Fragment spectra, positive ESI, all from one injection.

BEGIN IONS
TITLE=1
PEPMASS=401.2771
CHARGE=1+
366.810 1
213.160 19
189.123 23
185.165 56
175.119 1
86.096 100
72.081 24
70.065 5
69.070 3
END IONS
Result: Likely formula C19H36N4O5 ([M+H]+, ion C19H37N4O5+). Confidence 0.99. It comes off at 219 s.
Peak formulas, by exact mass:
  70.065 C4H8N+
  72.081 C4H10N+
  86.096 C5H12N+
  185.165 C10H21N2O+
  189.123 C8H17N2O3+
  213.160 C11H21N2O2+

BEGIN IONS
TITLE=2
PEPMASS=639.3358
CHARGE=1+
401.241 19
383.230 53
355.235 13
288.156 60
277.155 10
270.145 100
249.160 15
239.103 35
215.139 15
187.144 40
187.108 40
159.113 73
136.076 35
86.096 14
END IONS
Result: Likely formula C29H46N6O10 ([M+H]+, ion C29H47N6O10+). Confidence 0.99. It comes off at 220 s.
Peak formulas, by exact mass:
  86.096 C5H12N+
  136.076 C8H10NO+
  159.113 C7H15N2O2+
  187.108 C8H15N2O3+
  187.144 C9H19N2O2+
  215.139 C10H19N2O3+
  239.103 C11H15N2O4+
  249.160 C14H21N2O2+
  270.145 C12H20N3O4+
  277.155 C15H21N2O3+
  288.156 C12H22N3O5+
  355.235 C17H31N4O4+

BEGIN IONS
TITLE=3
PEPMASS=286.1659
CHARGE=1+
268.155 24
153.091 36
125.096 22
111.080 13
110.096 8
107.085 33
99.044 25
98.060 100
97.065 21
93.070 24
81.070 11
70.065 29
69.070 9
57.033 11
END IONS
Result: Composition C14H24NO5+; not identified further. Confidence 0.98. It comes off at 220 s.
Peak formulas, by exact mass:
  57.033 C3H5O+
  69.070 C5H9+
  70.065 C4H8N+
  81.070 C6H9+
  93.070 C7H9+
  97.065 C6H9O+
  98.060 C5H8NO+
  99.044 C5H7O2+
  107.085 C8H11+
  110.096 C7H12N+
  111.080 C7H11O+
  125.096 C8H13O+
  153.091 C9H13O2+
  268.155 C14H22NO4+ loss of H2O

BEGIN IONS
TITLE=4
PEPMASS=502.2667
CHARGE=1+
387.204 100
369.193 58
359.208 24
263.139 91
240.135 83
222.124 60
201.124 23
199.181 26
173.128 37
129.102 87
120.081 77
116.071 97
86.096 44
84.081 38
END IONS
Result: Likely formula C25H35N5O6 ([M+H]+, ion C25H36N5O6+). Confidence 0.93. It comes off at 220 s.
Peak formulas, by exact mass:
  84.081 C5H10N+
  86.096 C5H12N+
  116.071 C5H10NO2+
  120.081 C8H10N+
  129.102 C6H13N2O+
  173.128 C8H17N2O2+
  199.181 C11H23N2O+
  201.124 C9H17N2O3+
  222.124 C11H16N3O2+
  240.135 C11H18N3O3+
  263.139 C14H19N2O3+
  359.208 C19H27N4O3+
  369.193 C20H25N4O3+
  387.204 C20H27N4O4+
Possible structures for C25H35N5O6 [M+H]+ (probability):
  NCCCCC(NC(=O)C1CCC(=O)N1)C(=O)NC(Cc1ccccc1)C(=O)N1CCCC1C(=O)O (in silico): 20%
  something else: 80%

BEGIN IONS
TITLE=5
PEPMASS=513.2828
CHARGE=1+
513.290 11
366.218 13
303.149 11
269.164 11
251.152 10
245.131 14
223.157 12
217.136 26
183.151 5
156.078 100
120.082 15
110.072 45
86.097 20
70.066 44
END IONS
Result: Likely formula C26H36N6O5 ([M+H]+, ion C26H37N6O5+). Confidence 1.00. It comes off at 221 s.
Peak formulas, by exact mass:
  70.066 C4H8N+
  86.097 C5H12N+
  110.072 C5H8N3+
  120.082 C8H10N+
  223.157 C13H21NO2+•
  269.164 C15H19N5+•
  303.149 C20H19N2O+
  366.218 C22H28N3O2+

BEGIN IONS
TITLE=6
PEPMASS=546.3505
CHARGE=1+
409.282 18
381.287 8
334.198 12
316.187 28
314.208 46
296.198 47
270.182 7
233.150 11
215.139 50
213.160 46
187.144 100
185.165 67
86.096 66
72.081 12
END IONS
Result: Likely formula C25H47N5O8 ([M+H]+, ion C25H48N5O8+). Confidence 1.00. It comes off at 223 s.
Peak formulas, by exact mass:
  72.081 C4H10N+
  86.096 C5H12N+
  185.165 C10H21N2O+
  187.144 C9H19N2O2+
  213.160 C11H21N2O2+
  215.139 C10H19N2O3+
  233.150 C10H21N2O4+
  270.182 C13H24N3O3+
  296.198 C15H26N3O3+
  314.208 C15H28N3O4+
  316.187 C14H26N3O5+
  334.198 C14H28N3O6+
  409.282 C21H37N4O4+

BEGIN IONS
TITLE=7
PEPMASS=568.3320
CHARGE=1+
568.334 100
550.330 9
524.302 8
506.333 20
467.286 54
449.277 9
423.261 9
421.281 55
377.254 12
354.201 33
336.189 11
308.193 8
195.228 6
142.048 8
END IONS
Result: Likely formula C25H47N5O8 ([M+Na]+, ion C25H47N5NaO8+). Confidence 0.99. It comes off at 223 s.
Peak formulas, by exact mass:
  142.048 C4H9NNaO3+
  449.277 C23H37N4O5+
  467.286 C23H39N4O6+
  506.333 C24H45N5NaO5+ loss of CH2O3
  568.334 C25H47N5NaO8+ (precursor)

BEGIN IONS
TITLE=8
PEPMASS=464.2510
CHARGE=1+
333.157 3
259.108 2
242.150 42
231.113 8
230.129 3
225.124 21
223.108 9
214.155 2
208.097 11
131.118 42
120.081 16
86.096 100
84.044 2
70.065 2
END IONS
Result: Likely formula C22H33N5O6 ([M+H]+, ion C22H34N5O6+). Confidence 0.98. It comes off at 227 s.
Peak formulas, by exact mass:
  86.096 C5H12N+
  120.081 C8H10N+
  131.118 C6H15N2O+
  208.097 C11H14NO3+
  223.108 C11H15N2O3+
  225.124 C11H17N2O3+
  231.113 C13H15N2O2+
  242.150 C11H20N3O3+
Possible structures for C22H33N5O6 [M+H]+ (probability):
  CC(C)CC(N)C(=O)NC(CCC(N)=O)C(=O)NCC(=O)NC(Cc1ccccc1)C(=O)O (in silico): 13%
  CCC(C)C(N)C(=O)NC(CCC(N)=O)C(=O)NCC(=O)NC(Cc1ccccc1)C(=O)O (in silico): 4%
  something else: 83%

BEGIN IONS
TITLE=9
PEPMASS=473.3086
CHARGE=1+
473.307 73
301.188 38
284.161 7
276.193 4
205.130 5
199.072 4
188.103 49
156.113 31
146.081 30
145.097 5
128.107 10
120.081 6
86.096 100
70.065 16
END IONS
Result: Likely formula C21H40N6O6 ([M+H]+, ion C21H41N6O6+). Confidence 0.98. It comes off at 231 s.
Peak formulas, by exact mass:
  70.065 C4H8N+
  86.096 C5H12N+
  120.081 C8H10N+
  128.107 C7H14NO+
  145.097 C6H13N2O2+
  146.081 C6H12NO3+
  156.113 C7H14N3O+
  188.103 C7H14N3O3+
  199.072 C8H11N2O4+
  205.130 C7H17N4O3+
  284.161 C13H22N3O4+
  301.188 C13H25N4O4+
  473.307 C21H41N6O6+ (precursor)

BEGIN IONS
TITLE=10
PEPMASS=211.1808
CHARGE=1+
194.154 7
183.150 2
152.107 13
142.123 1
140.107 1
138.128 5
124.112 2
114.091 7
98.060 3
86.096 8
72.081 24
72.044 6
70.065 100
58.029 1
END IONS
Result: Likely formula C12H22N2O ([M+H]+, ion C12H23N2O+). Confidence 0.95. It comes off at 234 s.
Peak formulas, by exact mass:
  70.065 C4H8N+
  72.044 C3H6NO+
  72.081 C4H10N+
  86.096 C5H12N+
  114.091 C6H12NO+ loss of C6H11N
  138.128 C9H16N+ loss of C3H7NO
  152.107 C9H14NO+ loss of C3H9N
  194.154 C12H20NO+ loss of NH3

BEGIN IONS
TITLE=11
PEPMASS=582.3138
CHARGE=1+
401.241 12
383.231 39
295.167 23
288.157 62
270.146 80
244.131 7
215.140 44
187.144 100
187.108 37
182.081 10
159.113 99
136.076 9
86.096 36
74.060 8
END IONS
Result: Likely formula C27H43N5O9 ([M+H]+, ion C27H44N5O9+). Confidence 1.00. It comes off at 234 s.
Peak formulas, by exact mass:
  74.060 C3H8NO+
  86.096 C5H12N+
  136.076 C8H10NO+
  159.113 C7H15N2O2+
  182.081 C9H12NO3+
  187.108 C8H15N2O3+
  187.144 C9H19N2O2+
  215.140 C10H19N2O3+
  295.167 C18H21N3O+•

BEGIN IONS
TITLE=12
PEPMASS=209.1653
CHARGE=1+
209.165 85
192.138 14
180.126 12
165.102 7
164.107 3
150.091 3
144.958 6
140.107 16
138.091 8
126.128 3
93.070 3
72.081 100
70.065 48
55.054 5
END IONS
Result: Likely formula C12H20N2O ([M+H]+, ion C12H21N2O+). Confidence 0.77. It comes off at 237 s.
Peak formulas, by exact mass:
  55.054 C4H7+
  70.065 C4H8N+
  72.081 C4H10N+
  138.091 C8H12NO+ loss of C4H9N
  140.107 C8H14NO+ loss of C4H7N
  165.102 C9H13N2O+ loss of C3H8
  180.126 C10H16N2O+•
  192.138 C12H18NO+ loss of NH3
  209.165 C12H21N2O+ (precursor)

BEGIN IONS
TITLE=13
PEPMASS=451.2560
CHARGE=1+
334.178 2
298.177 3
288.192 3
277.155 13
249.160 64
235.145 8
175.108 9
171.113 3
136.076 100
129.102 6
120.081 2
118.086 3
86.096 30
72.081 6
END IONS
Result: Likely formula C22H34N4O6 ([M+H]+, ion C22H35N4O6+). Confidence 0.98. It comes off at 237 s.
Peak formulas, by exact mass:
  72.081 C4H10N+
  86.096 C5H12N+
  129.102 C6H13N2O+
  136.076 C8H10NO+
  175.108 C7H15N2O3+
  235.145 C13H19N2O2+
  249.160 C14H21N2O2+
  277.155 C15H21N2O3+
Possible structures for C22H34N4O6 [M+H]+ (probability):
  CC(C)CC(NC(=O)C(N)Cc1ccc(O)cc1)C(=O)NCC(=O)NC(C(=O)O)C(C)C (in silico): 8%
  CCC(C)C(NC(=O)C(N)Cc1ccc(O)cc1)C(=O)NCC(=O)NC(C(=O)O)C(C)C (in silico): 4%
  something else: 88%

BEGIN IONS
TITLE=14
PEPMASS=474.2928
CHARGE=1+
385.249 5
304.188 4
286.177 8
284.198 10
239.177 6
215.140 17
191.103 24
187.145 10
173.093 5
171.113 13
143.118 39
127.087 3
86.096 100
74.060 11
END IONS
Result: Likely formula C21H39N5O7 ([M+H]+, ion C21H40N5O7+). Confidence 0.98. It comes off at 237 s.
Peak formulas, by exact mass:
  74.060 C3H8NO+
  86.096 C5H12N+
  143.118 C7H15N2O+
  171.113 C8H15N2O2+
  173.093 C7H13N2O3+
  187.145 C9H19N2O2+
  191.103 C7H15N2O4+

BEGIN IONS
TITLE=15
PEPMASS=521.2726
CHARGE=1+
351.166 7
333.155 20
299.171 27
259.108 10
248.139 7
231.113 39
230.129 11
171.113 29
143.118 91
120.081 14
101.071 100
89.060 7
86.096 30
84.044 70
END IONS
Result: Likely formula C24H36N6O7 ([M+H]+, ion C24H37N6O7+). Confidence 1.00. It comes off at 238 s.
Peak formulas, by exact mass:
  84.044 C4H6NO+
  86.096 C5H12N+
  101.071 C4H9N2O+
  120.081 C8H10N+
  143.118 C7H15N2O+
  171.113 C8H15N2O2+
  230.129 C13H16N3O+
  231.113 C13H15N2O2+
  248.139 C13H18N3O2+
  259.108 C14H15N2O3+
  299.171 C13H23N4O4+
  333.155 C16H21N4O4+
  351.166 C16H23N4O5+

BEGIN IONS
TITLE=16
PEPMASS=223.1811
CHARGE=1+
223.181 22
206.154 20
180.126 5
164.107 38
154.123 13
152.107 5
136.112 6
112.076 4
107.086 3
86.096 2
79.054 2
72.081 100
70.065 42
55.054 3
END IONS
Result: Likely formula C13H22N2O ([M+H]+, ion C13H23N2O+). Confidence 0.90. It comes off at 242 s.
Peak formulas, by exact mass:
  70.065 C4H8N+
  72.081 C4H10N+
  112.076 C6H10NO+
  136.112 C9H14N+ loss of C4H9NO
  152.107 C9H14NO+ loss of C4H9N
  154.123 C9H16NO+ loss of C4H7N
  164.107 C10H14NO+ loss of C3H9N
  206.154 C13H20NO+ loss of NH3
  223.181 C13H23N2O+ (precursor)

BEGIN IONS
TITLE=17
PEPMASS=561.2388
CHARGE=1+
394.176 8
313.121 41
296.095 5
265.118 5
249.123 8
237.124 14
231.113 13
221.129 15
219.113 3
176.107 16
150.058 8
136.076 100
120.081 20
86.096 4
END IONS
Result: Likely formula C27H36N4O7S ([M+H]+, ion C27H37N4O7S+). Confidence 1.00. It comes off at 242 s.
Peak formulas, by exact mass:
  120.081 C8H10N+
  136.076 C8H10NO+
  150.058 C5H12NO2S+
  176.107 C11H14NO+
  221.129 C12H17N2O2+
  231.113 C13H15N2O2+
  237.124 C12H17N2O3+
  249.123 C13H17N2O3+
  265.118 C13H17N2O4+
  296.095 C14H18NO4S+
  313.121 C14H21N2O4S+
  394.176 C22H24N3O4+
Possible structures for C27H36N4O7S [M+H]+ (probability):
  CSCCC(NC(=O)C(Cc1ccc(O)cc1)NC(=O)C(NC(=O)C(N)Cc1ccccc1)C(C)O)C(=O)O (in silico): 18%
  something else: 82%

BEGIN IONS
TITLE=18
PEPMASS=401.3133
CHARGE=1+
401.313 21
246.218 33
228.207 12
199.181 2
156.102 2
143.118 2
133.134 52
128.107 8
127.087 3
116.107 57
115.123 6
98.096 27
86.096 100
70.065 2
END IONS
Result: Likely formula C20H40N4O4 ([M+H]+, ion C20H41N4O4+). Likely class: Carboxylic acids and derivatives. Confidence 1.00. It comes off at 244 s.
Peak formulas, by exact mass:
  86.096 C5H12N+
  98.096 C6H12N+
  115.123 C6H15N2+
  116.107 C6H14NO+
  128.107 C7H14NO+
  133.134 C6H17N2O+
  228.207 C12H26N3O+
  246.218 C12H28N3O2+
  401.313 C20H41N4O4+ (precursor)

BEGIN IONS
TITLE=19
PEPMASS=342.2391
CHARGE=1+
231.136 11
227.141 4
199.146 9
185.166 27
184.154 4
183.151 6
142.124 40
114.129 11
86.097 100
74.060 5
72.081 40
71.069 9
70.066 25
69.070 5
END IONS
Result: Composition C17H32N3O4+; not identified further. Confidence 0.93. It comes off at 244 s.
Peak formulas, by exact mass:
  69.070 C5H9+
  70.066 C4H8N+
  72.081 C4H10N+
  74.060 C3H8NO+
  86.097 C5H12N+
  114.129 C7H16N+

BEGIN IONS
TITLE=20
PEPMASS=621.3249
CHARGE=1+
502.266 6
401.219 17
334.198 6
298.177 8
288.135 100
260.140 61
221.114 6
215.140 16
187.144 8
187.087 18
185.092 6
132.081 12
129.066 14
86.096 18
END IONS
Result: Likely formula C29H44N6O9 ([M+H]+, ion C29H45N6O9+). Confidence 1.00. It comes off at 245 s.
Peak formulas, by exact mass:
  86.096 C5H12N+
  129.066 C5H9N2O2+
  132.081 C9H10N+
  185.092 C8H13N2O3+
  187.087 C11H11N2O+
  187.144 C9H19N2O2+
  215.140 C10H19N2O3+
  260.140 C14H18N3O2+
  288.135 C15H18N3O3+
  298.177 C14H24N3O4+
  334.198 C14H28N3O6+
  401.219 C21H29N4O4+
  502.266 C25H36N5O6+

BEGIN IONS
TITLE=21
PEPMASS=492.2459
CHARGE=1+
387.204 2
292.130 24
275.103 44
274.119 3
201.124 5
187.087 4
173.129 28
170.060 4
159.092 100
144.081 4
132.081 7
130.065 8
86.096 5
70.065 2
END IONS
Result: Likely formula C23H33N5O7 ([M+H]+, ion C23H34N5O7+). Confidence 0.97. It comes off at 245 s.
Peak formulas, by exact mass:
  86.096 C5H12N+
  130.065 C9H8N+
  132.081 C9H10N+
  159.092 C10H11N2+
  173.129 C8H17N2O2+
  187.087 C11H11N2O+
  201.124 C9H17N2O3+
  275.103 C14H15N2O4+
  292.130 C14H18N3O4+

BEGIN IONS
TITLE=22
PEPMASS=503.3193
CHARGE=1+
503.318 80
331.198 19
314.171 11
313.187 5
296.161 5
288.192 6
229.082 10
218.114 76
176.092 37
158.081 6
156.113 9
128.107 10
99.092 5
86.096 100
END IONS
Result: Likely formula C22H42N6O7 ([M+H]+, ion C22H43N6O7+). Confidence 0.97. It comes off at 245 s.
Peak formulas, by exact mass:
  86.096 C5H12N+
  99.092 C5H11N2+
  128.107 C7H14NO+
  156.113 C7H14N3O+
  158.081 C7H12NO3+
  176.092 C7H14NO4+
  218.114 C8H16N3O4+
  229.082 C9H13N2O5+
  288.192 C13H26N3O4+
  296.161 C14H22N3O4+
  313.187 C14H25N4O4+
  314.171 C14H24N3O5+
  331.198 C14H27N4O5+
  503.318 C22H43N6O7+ (precursor)

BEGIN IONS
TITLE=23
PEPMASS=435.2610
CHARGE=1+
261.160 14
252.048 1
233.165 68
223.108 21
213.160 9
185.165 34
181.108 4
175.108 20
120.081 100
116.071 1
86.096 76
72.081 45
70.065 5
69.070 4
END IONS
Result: Likely formula C22H34N4O5 ([M+H]+, ion C22H35N4O5+). Confidence 0.99. It comes off at 245 s.
Peak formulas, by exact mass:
  69.070 C5H9+
  70.065 C4H8N+
  72.081 C4H10N+
  86.096 C5H12N+
  120.081 C8H10N+
  175.108 C7H15N2O3+
  185.165 C10H21N2O+
  213.160 C11H21N2O2+
  223.108 C11H15N2O3+
  233.165 C14H21N2O+
  261.160 C15H21N2O2+

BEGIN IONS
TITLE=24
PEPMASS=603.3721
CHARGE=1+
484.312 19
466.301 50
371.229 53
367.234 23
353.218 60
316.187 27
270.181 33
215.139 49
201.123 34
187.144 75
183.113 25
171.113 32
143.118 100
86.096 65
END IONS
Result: Likely formula C27H50N6O9 ([M+H]+, ion C27H51N6O9+). Likely class: Carboxylic acids and derivatives. Confidence 1.00. It comes off at 249 s.
Peak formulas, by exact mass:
  86.096 C5H12N+
  143.118 C7H15N2O+
  171.113 C8H15N2O2+
  183.113 C9H15N2O2+
  187.144 C9H19N2O2+
  201.123 C9H17N2O3+
  215.139 C10H19N2O3+
  270.181 C13H24N3O3+
  316.187 C14H26N3O5+
  484.312 C23H42N5O6+

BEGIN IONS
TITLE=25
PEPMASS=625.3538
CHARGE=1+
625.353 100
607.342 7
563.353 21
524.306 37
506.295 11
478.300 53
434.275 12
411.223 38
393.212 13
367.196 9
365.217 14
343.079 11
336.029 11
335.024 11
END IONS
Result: Likely formula C27H50N6O9 ([M+Na]+, ion C27H50N6NaO9+). Confidence 0.97. It comes off at 249 s.
Peak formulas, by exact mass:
  563.353 C26H48N6NaO6+ loss of CH2O3
  607.342 C27H48N6NaO8+ loss of H2O
  625.353 C27H50N6NaO9+ (precursor)

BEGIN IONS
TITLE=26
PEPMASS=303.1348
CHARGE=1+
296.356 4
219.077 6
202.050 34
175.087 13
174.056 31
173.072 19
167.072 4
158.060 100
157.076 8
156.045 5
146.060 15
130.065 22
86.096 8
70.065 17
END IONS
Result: Likely formula C16H18N2O4 ([M+H]+, ion C16H19N2O4+). Confidence 0.87. It comes off at 250 s.
Peak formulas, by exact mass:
  70.065 C4H8N+
  86.096 C5H12N+
  130.065 C9H8N+
  146.060 C9H8NO+
  156.045 C10H6NO+
  157.076 C10H9N2+
  158.060 C10H8NO+
  173.072 C10H9N2O+
  174.056 C10H8NO2+
  175.087 C10H11N2O+
  202.050 C11H8NO3+
  219.077 C11H11N2O3+ loss of C5H8O

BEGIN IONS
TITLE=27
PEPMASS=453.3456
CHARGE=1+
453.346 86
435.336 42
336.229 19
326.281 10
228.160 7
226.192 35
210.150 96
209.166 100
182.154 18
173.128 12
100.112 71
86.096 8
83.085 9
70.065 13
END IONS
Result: Composition C24H45N4O4+; not identified further. Confidence 1.00. It comes off at 252 s.
Peak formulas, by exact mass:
  70.065 C4H8N+
  83.085 C6H11+
  86.096 C5H12N+
  100.112 C6H14N+
  173.128 C8H17N2O2+
  182.154 C11H20NO+
  209.166 C12H21N2O+
  210.150 C12H20NO2+
  228.160 C12H22NO3+
  326.281 C18H36N3O2+
  453.346 C24H45N4O4+ (precursor)

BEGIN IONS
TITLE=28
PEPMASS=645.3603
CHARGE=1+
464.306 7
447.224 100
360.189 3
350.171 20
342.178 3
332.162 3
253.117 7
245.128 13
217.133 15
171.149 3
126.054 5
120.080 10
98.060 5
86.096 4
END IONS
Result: Likely formula C32H48N6O8 ([M+H]+, ion C32H49N6O8+). Confidence 0.97. It comes off at 252 s.
Peak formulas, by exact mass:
  98.060 C5H8NO+
  120.080 C8H10N+
  126.054 C6H8NO2+
  217.133 C13H17N2O+
  245.128 C14H17N2O2+
  350.171 C17H24N3O5+
  447.224 C22H31N4O6+
  464.306 C20H42N5O7+
Possible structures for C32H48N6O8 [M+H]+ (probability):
  CC(C)C(N)C(=O)NC(C(=O)N1CCCC1C(=O)N1CCCC1C(=O)NC(Cc1ccccc1)C(=O)NC(CO)C(=O)O)C(C)C (in silico): 9%
  CCC(N)C(=O)NC(C(=O)N1CCCC1C(=O)N1CCCC1C(=O)NC(Cc1ccccc1)C(=O)NC(CO)C(=O)O)C(C)CC (in silico): 5%
  something else: 86%

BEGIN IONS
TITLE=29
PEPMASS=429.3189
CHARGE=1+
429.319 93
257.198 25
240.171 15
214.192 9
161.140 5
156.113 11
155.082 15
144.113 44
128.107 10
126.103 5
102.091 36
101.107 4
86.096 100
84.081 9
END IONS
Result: Likely formula C20H40N6O4 ([M+H]+, ion C20H41N6O4+). Likely class: Carboxylic acids and derivatives. Confidence 1.00. It comes off at 252 s.
Peak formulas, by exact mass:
  84.081 C5H10N+
  86.096 C5H12N+
  101.107 C5H13N2+
  102.091 C5H12NO+
  126.103 C6H12N3+
  128.107 C7H14NO+
  144.113 C6H14N3O+
  155.082 C7H11N2O2+
  156.113 C7H14N3O+
  161.140 C6H17N4O+
  214.192 C11H24N3O+
  240.171 C12H22N3O2+
  257.198 C12H25N4O2+
  429.319 C20H41N6O4+ (precursor)
Possible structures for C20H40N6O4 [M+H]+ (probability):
  Acetyl-leucyl-leucyl-argininol, CC(=O)NC(CC(C)C)C(=O)NC(CC(C)C)C(=O)NC(CO)CCCNC(=N)N: 19%
  Acetyl-leucyl-isoleucyl-argininol, CCC(C)C(NC(=O)C(CC(C)C)NC(C)=O)C(=O)NC(CO)CCCNC(=N)N: 10%
  something else: 71%

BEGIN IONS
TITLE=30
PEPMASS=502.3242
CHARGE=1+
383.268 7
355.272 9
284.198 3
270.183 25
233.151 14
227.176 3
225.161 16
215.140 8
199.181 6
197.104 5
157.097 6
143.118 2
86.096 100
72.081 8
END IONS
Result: Likely formula C23H43N5O7 ([M+H]+, ion C23H44N5O7+). Confidence 0.99. It comes off at 252 s.
Peak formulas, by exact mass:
  72.081 C4H10N+
  86.096 C5H12N+
  157.097 C7H13N2O2+
  197.104 C8H13N4O2+
  199.181 C11H23N2O+
  215.140 C10H19N2O3+
  225.161 C12H21N2O2+
  233.151 C10H21N2O4+

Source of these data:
Species: Burkholderia
Instrument: Orbitrap ID-X
Sample: extract: butanol; method: Orbitrap ID-X LC-MS/MS; medium: M20
Project: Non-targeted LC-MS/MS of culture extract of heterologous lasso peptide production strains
